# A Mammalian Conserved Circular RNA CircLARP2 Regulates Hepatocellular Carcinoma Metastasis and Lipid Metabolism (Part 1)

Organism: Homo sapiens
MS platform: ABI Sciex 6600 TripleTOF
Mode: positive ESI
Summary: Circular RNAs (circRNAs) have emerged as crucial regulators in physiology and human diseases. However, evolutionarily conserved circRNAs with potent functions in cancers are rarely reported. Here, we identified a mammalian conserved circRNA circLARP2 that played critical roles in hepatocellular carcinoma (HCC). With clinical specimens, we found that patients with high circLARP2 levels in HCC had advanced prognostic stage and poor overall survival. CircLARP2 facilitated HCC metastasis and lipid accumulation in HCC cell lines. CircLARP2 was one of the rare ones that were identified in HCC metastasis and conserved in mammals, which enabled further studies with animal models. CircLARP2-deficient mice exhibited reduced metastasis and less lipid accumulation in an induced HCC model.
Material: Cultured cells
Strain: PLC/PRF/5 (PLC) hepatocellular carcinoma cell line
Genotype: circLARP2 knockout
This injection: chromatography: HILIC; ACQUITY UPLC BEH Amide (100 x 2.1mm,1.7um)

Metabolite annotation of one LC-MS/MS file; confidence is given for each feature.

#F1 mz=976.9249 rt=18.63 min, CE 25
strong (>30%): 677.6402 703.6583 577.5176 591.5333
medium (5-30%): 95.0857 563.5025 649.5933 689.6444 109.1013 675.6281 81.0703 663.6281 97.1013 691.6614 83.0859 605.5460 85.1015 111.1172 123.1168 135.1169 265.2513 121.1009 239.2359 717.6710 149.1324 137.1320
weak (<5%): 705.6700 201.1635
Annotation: Lipid: TG 59:1 (C62H118O6, [M+NH4]+).
Fragment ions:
- 81.0703 = C6H9+
- 83.0859 = C6H11+
- 85.1015 = C6H13+
- 95.0857 = C7H11+
- 97.1013 = C7H13+
- 109.1013 = C8H13+
- 111.1172 = C8H15+
- 121.1009 = C9H13+
- 123.1168 = C9H15+
- 135.1169 = C10H15+
- 137.1320 = C10H17+
- 149.1324 = C11H17+
- 201.1635 = C15H21+
- 563.5025 = C36H67O4+
- 577.5176 = C37H69O4+
- 591.5333 = C38H71O4+
- 663.6281 = C43H83O4+
- 675.6281 = C44H83O4+
- 689.6444 = C45H85O4+
- 691.6614 = C45H87O4+
- 703.6583 = C46H87O4+

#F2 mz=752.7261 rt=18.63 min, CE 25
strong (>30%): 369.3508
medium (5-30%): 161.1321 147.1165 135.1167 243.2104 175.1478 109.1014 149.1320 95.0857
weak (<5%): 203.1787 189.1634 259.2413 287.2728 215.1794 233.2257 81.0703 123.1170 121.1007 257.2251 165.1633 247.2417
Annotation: cholesteryl ester; CE 24:1; C51H90O2; [M+NH4]+. Double-bond position and branching are not determined.
Fragment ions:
- 95.0857 = C7H11+
- 109.1014 = C8H13+
- 135.1167 = C10H15+
- 147.1165 = C11H15+
- 149.1320 = C11H17+
- 161.1321 = C12H17+
- 175.1478 = C13H19+
- 189.1634 = C14H21+
- 203.1787 = C15H23+
- 243.2104 = C18H27+
- 287.2728 = C21H35+
- 369.3508 = C27H45+

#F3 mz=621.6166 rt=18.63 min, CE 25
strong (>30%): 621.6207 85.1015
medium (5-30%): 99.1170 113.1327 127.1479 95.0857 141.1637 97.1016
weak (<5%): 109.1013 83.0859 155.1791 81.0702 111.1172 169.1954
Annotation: Level 4: C41H81O3+.
Fragment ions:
- 81.0702 = C6H9+
- 83.0859 = C6H11+
- 85.1015 = C6H13+
- 95.0857 = C7H11+
- 97.1016 = C7H13+
- 99.1170 = C7H15+
- 109.1013 = C8H13+
- 113.1327 = C8H17+
- 127.1479 = C9H19+
- 141.1637 = C10H21+
- 155.1791 = C11H23+
- 621.6207 = C41H81O3+ (precursor)

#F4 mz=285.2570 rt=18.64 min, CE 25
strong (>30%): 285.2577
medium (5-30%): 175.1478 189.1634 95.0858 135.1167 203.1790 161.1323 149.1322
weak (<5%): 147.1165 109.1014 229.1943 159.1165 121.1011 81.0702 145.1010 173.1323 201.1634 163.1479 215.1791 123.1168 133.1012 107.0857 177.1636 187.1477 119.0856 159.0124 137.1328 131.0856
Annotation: Composition C21H33+; not identified further. Likely class: Steroids and steroid derivatives. (p = 1.00).
Fragment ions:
- 81.0702 = C6H9+
- 95.0858 = C7H11+
- 107.0857 = C8H11+
- 109.1014 = C8H13+
- 119.0856 = C9H11+
- 121.1011 = C9H13+
- 123.1168 = C9H15+
- 131.0856 = C10H11+
- 133.1012 = C10H13+
- 135.1167 = C10H15+
- 137.1328 = C10H17+
- 145.1010 = C11H13+
- 147.1165 = C11H15+
- 149.1322 = C11H17+
- 159.1165 = C12H15+
- 161.1323 = C12H17+
- 163.1479 = C12H19+
- 173.1323 = C13H17+
- 175.1478 = C13H19+
- 177.1636 = C13H21+
- 187.1477 = C14H19+ (C7H14 lost)
- 189.1634 = C14H21+ (C7H12 lost)
- 201.1634 = C15H21+ (C6H12 lost)
- 203.1790 = C15H23+ (C6H10 lost)
- 215.1791 = C16H23+ (C5H10 lost)
- 285.2577 = C21H33+ (precursor)

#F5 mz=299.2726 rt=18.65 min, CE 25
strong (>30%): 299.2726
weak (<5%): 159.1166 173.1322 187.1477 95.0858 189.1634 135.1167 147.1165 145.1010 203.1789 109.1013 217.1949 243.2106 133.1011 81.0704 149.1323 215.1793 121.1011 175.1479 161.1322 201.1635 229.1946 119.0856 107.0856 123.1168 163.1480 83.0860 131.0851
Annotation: Composition C22H35+; not identified further. (p = 0.98).
Fragment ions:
- 81.0704 = C6H9+
- 83.0860 = C6H11+
- 95.0858 = C7H11+
- 107.0856 = C8H11+
- 109.1013 = C8H13+
- 119.0856 = C9H11+
- 121.1011 = C9H13+
- 123.1168 = C9H15+
- 131.0851 = C10H11+
- 133.1011 = C10H13+
- 135.1167 = C10H15+
- 145.1010 = C11H13+
- 147.1165 = C11H15+
- 149.1323 = C11H17+
- 159.1166 = C12H15+
- 161.1322 = C12H17+
- 163.1480 = C12H19+
- 173.1322 = C13H17+
- 175.1479 = C13H19+
- 187.1477 = C14H19+
- 189.1634 = C14H21+
- 201.1635 = C15H21+ (C7H14 lost)
- 203.1789 = C15H23+ (C7H12 lost)
- 215.1793 = C16H23+ (C6H12 lost)
- 217.1949 = C16H25+ (C6H10 lost)
- 229.1946 = C17H25+ (C5H10 lost)
- 243.2106 = C18H27+ (C4H8 lost)
- 299.2726 = C22H35+ (precursor)

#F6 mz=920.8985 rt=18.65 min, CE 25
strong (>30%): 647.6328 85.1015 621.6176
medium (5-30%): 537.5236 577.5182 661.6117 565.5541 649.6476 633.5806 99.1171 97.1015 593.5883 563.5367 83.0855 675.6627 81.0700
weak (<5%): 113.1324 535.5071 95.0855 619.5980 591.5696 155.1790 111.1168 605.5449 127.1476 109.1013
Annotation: C59H118NO5+; most likely C59H114O5 as [M+NH4]+. No structure assigned. Likely class: Glycerolipids. (p = 0.92).
Fragment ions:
- 81.0700 = C6H9+
- 83.0855 = C6H11+
- 85.1015 = C6H13+
- 95.0855 = C7H11+
- 97.1015 = C7H13+
- 99.1171 = C7H15+
- 113.1324 = C8H17+
- 537.5236 = C35H69O3+
- 565.5541 = C37H73O3+
- 591.5696 = C39H75O3+
- 593.5883 = C39H77O3+
- 621.6176 = C41H81O3+
- 647.6328 = C43H83O3+

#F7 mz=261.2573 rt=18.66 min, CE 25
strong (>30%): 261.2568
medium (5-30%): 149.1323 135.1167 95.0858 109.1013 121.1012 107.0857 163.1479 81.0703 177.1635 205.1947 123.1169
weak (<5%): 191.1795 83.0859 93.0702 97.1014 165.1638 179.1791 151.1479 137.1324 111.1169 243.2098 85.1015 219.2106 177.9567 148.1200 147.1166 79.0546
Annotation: Composition C19H33+; not identified further. Likely class: Unsaturated hydrocarbons. (p = 1.00).
Fragment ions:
- 81.0703 = C6H9+
- 83.0859 = C6H11+
- 85.1015 = C6H13+
- 93.0702 = C7H9+
- 95.0858 = C7H11+
- 97.1014 = C7H13+
- 107.0857 = C8H11+
- 109.1013 = C8H13+
- 111.1169 = C8H15+
- 121.1012 = C9H13+
- 123.1169 = C9H15+
- 135.1167 = C10H15+
- 137.1324 = C10H17+
- 149.1323 = C11H17+
- 151.1479 = C11H19+
- 163.1479 = C12H19+ (C7H14 lost)
- 165.1638 = C12H21+ (C7H12 lost)
- 177.1635 = C13H21+ (C6H12 lost)
- 179.1791 = C13H23+ (C6H10 lost)
- 191.1795 = C14H23+ (C5H10 lost)
- 205.1947 = C15H25+ (C4H8 lost)
- 219.2106 = C16H27+ (C3H6 lost)
- 261.2568 = C19H33+ (precursor)

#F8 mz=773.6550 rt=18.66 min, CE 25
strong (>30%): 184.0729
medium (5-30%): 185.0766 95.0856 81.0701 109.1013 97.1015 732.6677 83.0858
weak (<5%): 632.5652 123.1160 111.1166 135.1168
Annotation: SM 39:1;O2, C44H89N2O6P, [M+H]+; sphingomyelin by its class-specific fragments.
Fragment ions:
- 81.0701 = C6H9+
- 83.0858 = C6H11+
- 95.0856 = C7H11+
- 97.1015 = C7H13+
- 109.1013 = C8H13+
- 184.0729 = C5H15NO4P+

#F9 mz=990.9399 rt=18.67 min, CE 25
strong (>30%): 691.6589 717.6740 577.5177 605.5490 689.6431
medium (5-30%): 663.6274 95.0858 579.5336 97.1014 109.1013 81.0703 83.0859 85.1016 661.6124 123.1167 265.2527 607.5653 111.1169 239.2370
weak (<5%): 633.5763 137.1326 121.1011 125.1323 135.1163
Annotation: Lipid: TG 60:1 (C63H120O6, [M+NH4]+). Sum composition; the individual chains are not resolved.
Fragment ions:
- 81.0703 = C6H9+
- 83.0859 = C6H11+
- 85.1016 = C6H13+
- 95.0858 = C7H11+
- 97.1014 = C7H13+
- 109.1013 = C8H13+
- 111.1169 = C8H15+
- 123.1167 = C9H15+
- 137.1326 = C10H17+
- 239.2370 = C16H31O+
- 265.2527 = C18H33O+
- 577.5177 = C37H69O4+
- 579.5336 = C37H71O4+
- 605.5490 = C39H73O4+
- 607.5653 = C39H75O4+
- 661.6124 = C43H81O4+
- 663.6274 = C43H83O4+
- 689.6431 = C45H85O4+
- 691.6589 = C45H87O4+
- 717.6740 = C47H89O4+

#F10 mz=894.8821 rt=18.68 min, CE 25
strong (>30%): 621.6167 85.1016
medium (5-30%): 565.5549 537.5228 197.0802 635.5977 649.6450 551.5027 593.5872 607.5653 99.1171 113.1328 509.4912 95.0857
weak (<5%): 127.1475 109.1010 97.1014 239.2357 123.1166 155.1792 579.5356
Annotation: Tentative composition C57H116NO5+.
Fragment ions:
- 85.1016 = C6H13+
- 95.0857 = C7H11+
- 97.1014 = C7H13+
- 99.1171 = C7H15+
- 109.1010 = C8H13+
- 113.1328 = C8H17+
- 127.1475 = C9H19+
- 565.5549 = C37H73O3+
- 593.5872 = C39H77O3+
- 621.6167 = C41H81O3+

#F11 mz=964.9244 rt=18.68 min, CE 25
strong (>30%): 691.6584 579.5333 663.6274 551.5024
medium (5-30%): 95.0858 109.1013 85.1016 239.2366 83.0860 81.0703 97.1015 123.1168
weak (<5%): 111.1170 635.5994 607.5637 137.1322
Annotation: [M+NH4]+ of TG 58:0, C61H118O6 (rule-based lipid annotation).
Fragment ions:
- 81.0703 = C6H9+
- 83.0860 = C6H11+
- 85.1016 = C6H13+
- 95.0858 = C7H11+
- 97.1015 = C7H13+
- 109.1013 = C8H13+
- 111.1170 = C8H15+
- 123.1168 = C9H15+
- 239.2366 = C16H31O+
- 551.5024 = C35H67O4+
- 579.5333 = C37H71O4+
- 635.5994 = C41H79O4+
- 663.6274 = C43H83O4+
- 691.6584 = C45H87O4+

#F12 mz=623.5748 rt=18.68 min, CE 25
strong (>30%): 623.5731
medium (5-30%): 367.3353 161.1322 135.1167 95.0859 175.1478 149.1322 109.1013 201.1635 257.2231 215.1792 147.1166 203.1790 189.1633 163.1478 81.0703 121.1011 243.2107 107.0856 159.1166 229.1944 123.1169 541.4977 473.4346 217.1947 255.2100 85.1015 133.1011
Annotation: Not annotated.

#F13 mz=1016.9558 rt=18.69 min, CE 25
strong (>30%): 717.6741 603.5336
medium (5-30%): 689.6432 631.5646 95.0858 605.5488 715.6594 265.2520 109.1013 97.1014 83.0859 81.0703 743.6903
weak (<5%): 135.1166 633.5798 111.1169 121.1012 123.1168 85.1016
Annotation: Level 3: TG 62:2 | C65H122O6 | [M+NH4]+. Sum composition; the individual chains are not resolved.
Fragment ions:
- 81.0703 = C6H9+
- 83.0859 = C6H11+
- 95.0858 = C7H11+
- 97.1014 = C7H13+
- 109.1013 = C8H13+
- 111.1169 = C8H15+
- 135.1166 = C10H15+
- 265.2520 = C18H33O+
- 603.5336 = C39H71O4+
- 631.5646 = C41H75O4+
- 689.6432 = C45H85O4+
- 715.6594 = C47H87O4+
- 717.6741 = C47H89O4+
- 743.6903 = C49H91O4+

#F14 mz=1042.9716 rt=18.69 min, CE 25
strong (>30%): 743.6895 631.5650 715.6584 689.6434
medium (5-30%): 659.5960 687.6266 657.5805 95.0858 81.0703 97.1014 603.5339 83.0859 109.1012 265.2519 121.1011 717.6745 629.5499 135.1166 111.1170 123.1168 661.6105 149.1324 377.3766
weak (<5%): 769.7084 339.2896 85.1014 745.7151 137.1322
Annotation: Tentative composition C67H128NO6+.
Fragment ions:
- 81.0703 = C6H9+
- 83.0859 = C6H11+
- 95.0858 = C7H11+
- 97.1014 = C7H13+
- 109.1012 = C8H13+
- 111.1170 = C8H15+
- 121.1011 = C9H13+
- 123.1168 = C9H15+
- 135.1166 = C10H15+
- 149.1324 = C11H17+
- 265.2519 = C18H33O+
- 339.2896 = C21H39O3+
- 603.5339 = C39H71O4+
- 629.5499 = C41H73O4+
- 631.5650 = C41H75O4+
- 657.5805 = C43H77O4+
- 659.5960 = C43H79O4+
- 689.6434 = C45H85O4+
- 715.6584 = C47H87O4+
- 717.6745 = C47H89O4+
- 743.6895 = C49H91O4+
- 769.7084 = C51H93O4+

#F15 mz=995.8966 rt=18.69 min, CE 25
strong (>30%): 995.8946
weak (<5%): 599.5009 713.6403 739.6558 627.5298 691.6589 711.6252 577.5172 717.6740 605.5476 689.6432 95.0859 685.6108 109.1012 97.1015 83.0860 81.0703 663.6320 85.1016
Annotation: Tentative composition C63H120NaO6+.
Fragment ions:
- 81.0703 = C6H9+
- 83.0860 = C6H11+
- 85.1016 = C6H13+
- 95.0859 = C7H11+
- 97.1015 = C7H13+
- 109.1012 = C8H13+
- 577.5172 = C35H70NaO4+
- 599.5009 = C37H68NaO4+
- 605.5476 = C37H74NaO4+
- 685.6108 = C43H82NaO4+
- 711.6252 = C45H84NaO4+
- 713.6403 = C45H86NaO4+
- 739.6558 = C47H88NaO4+
- 995.8946 = C63H120NaO6+ (precursor)

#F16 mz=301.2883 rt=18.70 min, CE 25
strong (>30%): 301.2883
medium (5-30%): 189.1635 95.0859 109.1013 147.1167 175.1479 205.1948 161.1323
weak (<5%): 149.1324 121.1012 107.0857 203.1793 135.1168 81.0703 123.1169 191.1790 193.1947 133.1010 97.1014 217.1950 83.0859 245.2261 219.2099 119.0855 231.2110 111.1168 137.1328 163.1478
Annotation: Composition C22H37+; not identified further. (p = 0.97).
Fragment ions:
- 81.0703 = C6H9+
- 83.0859 = C6H11+
- 95.0859 = C7H11+
- 97.1014 = C7H13+
- 107.0857 = C8H11+
- 109.1013 = C8H13+
- 111.1168 = C8H15+
- 119.0855 = C9H11+
- 121.1012 = C9H13+
- 123.1169 = C9H15+
- 133.1010 = C10H13+
- 135.1168 = C10H15+
- 137.1328 = C10H17+
- 147.1167 = C11H15+
- 149.1324 = C11H17+
- 161.1323 = C12H17+
- 163.1478 = C12H19+
- 175.1479 = C13H19+
- 189.1635 = C14H21+
- 191.1790 = C14H23+
- 193.1947 = C14H25+
- 203.1793 = C15H23+ (C7H14 lost)
- 205.1948 = C15H25+ (C7H12 lost)
- 217.1950 = C16H25+ (C6H12 lost)
- 231.2110 = C17H27+ (C5H10 lost)
- 245.2261 = C18H29+ (C4H8 lost)
- 301.2883 = C22H37+ (precursor)

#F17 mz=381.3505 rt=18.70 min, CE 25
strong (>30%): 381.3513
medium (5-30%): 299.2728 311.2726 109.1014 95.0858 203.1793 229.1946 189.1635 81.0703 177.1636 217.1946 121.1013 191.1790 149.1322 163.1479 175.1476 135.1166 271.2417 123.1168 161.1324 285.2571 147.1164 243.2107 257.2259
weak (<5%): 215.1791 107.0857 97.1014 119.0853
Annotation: Composition C28H45+; not identified further. Likely class: Steroids and steroid derivatives. (p = 0.98).
Fragment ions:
- 81.0703 = C6H9+
- 95.0858 = C7H11+
- 97.1014 = C7H13+
- 107.0857 = C8H11+
- 109.1014 = C8H13+
- 119.0853 = C9H11+
- 121.1013 = C9H13+
- 123.1168 = C9H15+
- 135.1166 = C10H15+
- 147.1164 = C11H15+
- 149.1322 = C11H17+
- 161.1324 = C12H17+
- 163.1479 = C12H19+
- 175.1476 = C13H19+
- 177.1636 = C13H21+
- 189.1635 = C14H21+
- 191.1790 = C14H23+
- 203.1793 = C15H23+
- 215.1791 = C16H23+
- 217.1946 = C16H25+
- 229.1946 = C17H25+
- 243.2107 = C18H27+
- 257.2259 = C19H29+
- 271.2417 = C20H31+
- 285.2571 = C21H33+ (C7H12 lost)
- 299.2728 = C22H35+ (C6H10 lost)
- 311.2726 = C23H35+ (C5H10 lost)
- 381.3513 = C28H45+ (precursor)

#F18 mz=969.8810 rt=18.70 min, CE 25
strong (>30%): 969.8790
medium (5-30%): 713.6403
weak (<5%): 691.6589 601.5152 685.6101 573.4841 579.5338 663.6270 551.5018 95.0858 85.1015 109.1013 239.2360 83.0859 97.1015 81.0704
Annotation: Tentative composition C61H118NaO6+.
Fragment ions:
- 81.0704 = C6H9+
- 83.0859 = C6H11+
- 85.1015 = C6H13+
- 95.0858 = C7H11+
- 97.1015 = C7H13+
- 109.1013 = C8H13+
- 551.5018 = C33H68NaO4+
- 573.4841 = C35H66NaO4+
- 601.5152 = C37H70NaO4+
- 685.6101 = C43H82NaO4+
- 713.6403 = C45H86NaO4+
- 969.8790 = C61H118NaO6+ (precursor)

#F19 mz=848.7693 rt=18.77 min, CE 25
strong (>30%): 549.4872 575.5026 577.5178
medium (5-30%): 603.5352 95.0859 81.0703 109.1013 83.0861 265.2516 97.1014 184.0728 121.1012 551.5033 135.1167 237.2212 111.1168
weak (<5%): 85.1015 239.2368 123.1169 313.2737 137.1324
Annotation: triacylglycerol; TG 50:2; C53H98O6; [M+NH4]+. Sum composition; the individual chains are not resolved.
Fragment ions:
- 81.0703 = C6H9+
- 83.0861 = C6H11+
- 85.1015 = C6H13+
- 95.0859 = C7H11+
- 97.1014 = C7H13+
- 109.1013 = C8H13+
- 111.1168 = C8H15+
- 121.1012 = C9H13+
- 123.1169 = C9H15+
- 135.1167 = C10H15+
- 237.2212 = C16H29O+
- 239.2368 = C16H31O+
- 549.4872 = C35H65O4+
- 551.5033 = C35H67O4+
- 575.5026 = C37H67O4+
- 577.5178 = C37H69O4+
- 603.5352 = C39H71O4+

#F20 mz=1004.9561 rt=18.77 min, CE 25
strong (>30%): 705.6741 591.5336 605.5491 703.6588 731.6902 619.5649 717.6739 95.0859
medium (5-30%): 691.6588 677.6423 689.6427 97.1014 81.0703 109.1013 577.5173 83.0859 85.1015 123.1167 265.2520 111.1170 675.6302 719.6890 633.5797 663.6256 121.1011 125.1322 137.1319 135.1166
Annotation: Level 3: TG 61:1 | C64H122O6 | [M+NH4]+.
Fragment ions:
- 81.0703 = C6H9+
- 83.0859 = C6H11+
- 85.1015 = C6H13+
- 95.0859 = C7H11+
- 97.1014 = C7H13+
- 109.1013 = C8H13+
- 111.1170 = C8H15+
- 121.1011 = C9H13+
- 123.1167 = C9H15+
- 125.1322 = C9H17+
- 135.1166 = C10H15+
- 137.1319 = C10H17+
- 265.2520 = C18H33O+
- 591.5336 = C38H71O4+
- 605.5491 = C39H73O4+
- 619.5649 = C40H75O4+
- 675.6302 = C44H83O4+
- 689.6427 = C45H85O4+
- 691.6588 = C45H87O4+
- 703.6588 = C46H87O4+
- 705.6741 = C46H89O4+
- 717.6739 = C47H89O4+
- 731.6902 = C48H91O4+

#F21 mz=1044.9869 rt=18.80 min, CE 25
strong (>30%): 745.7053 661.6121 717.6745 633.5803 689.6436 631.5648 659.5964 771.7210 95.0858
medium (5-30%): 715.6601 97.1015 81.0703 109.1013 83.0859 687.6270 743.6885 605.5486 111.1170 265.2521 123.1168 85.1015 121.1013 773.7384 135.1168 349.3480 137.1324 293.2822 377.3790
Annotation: Tentative composition C67H130NO6+.
Fragment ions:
- 81.0703 = C6H9+
- 83.0859 = C6H11+
- 85.1015 = C6H13+
- 95.0858 = C7H11+
- 97.1015 = C7H13+
- 109.1013 = C8H13+
- 111.1170 = C8H15+
- 121.1013 = C9H13+
- 123.1168 = C9H15+
- 135.1168 = C10H15+
- 137.1324 = C10H17+
- 265.2521 = C18H33O+
- 349.3480 = C24H45O+
- 377.3790 = C26H49O+
- 631.5648 = C41H75O4+
- 633.5803 = C41H77O4+
- 659.5964 = C43H79O4+
- 661.6121 = C43H81O4+
- 687.6270 = C45H83O4+
- 689.6436 = C45H85O4+
- 715.6601 = C47H87O4+
- 717.6745 = C47H89O4+
- 745.7053 = C49H93O4+
- 771.7210 = C51H95O4+
- 773.7384 = C51H97O4+

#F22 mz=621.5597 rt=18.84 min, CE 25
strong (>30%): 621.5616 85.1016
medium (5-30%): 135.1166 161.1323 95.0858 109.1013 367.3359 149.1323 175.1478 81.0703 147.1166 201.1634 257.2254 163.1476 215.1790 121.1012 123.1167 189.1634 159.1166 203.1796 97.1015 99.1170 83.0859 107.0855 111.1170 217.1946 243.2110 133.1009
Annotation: Formula only (level 4): ion C43H73O2+; adduct uncertain.
Fragment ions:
- 81.0703 = C6H9+
- 83.0859 = C6H11+
- 85.1016 = C6H13+
- 95.0858 = C7H11+
- 97.1015 = C7H13+
- 99.1170 = C7H15+
- 107.0855 = C8H11+
- 109.1013 = C8H13+
- 111.1170 = C8H15+
- 121.1012 = C9H13+
- 123.1167 = C9H15+
- 133.1009 = C10H13+
- 135.1166 = C10H15+
- 147.1166 = C11H15+
- 149.1323 = C11H17+
- 159.1166 = C12H15+
- 161.1323 = C12H17+
- 163.1476 = C12H19+
- 175.1478 = C13H19+
- 189.1634 = C14H21+
- 201.1634 = C15H21+
- 203.1796 = C15H23+
- 215.1790 = C16H23+
- 217.1946 = C16H25+
- 243.2110 = C18H27+
- 367.3359 = C27H43+
- 621.5616 = C43H73O2+ (precursor)
